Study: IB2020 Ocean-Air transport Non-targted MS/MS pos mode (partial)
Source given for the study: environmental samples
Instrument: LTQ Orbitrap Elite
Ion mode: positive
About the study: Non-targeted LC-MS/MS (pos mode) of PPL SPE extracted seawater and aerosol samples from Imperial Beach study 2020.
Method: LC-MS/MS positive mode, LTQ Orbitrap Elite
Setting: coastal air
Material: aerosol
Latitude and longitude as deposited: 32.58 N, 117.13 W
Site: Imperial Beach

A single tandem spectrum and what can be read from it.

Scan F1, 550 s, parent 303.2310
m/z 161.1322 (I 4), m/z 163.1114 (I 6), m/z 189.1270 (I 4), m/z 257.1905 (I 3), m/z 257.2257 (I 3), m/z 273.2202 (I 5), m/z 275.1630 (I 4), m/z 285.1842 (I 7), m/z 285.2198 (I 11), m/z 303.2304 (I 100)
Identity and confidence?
Composition C20H31O2+; not identified further. Confidence 1.00.
Annotated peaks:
  303.2304 precursor
  285.2198 C20H29O+
  273.2202 C19H29O+
  257.2257 C19H29+
  189.1270 C13H17O+
  163.1114 C11H15O+
  161.1322 C12H17+
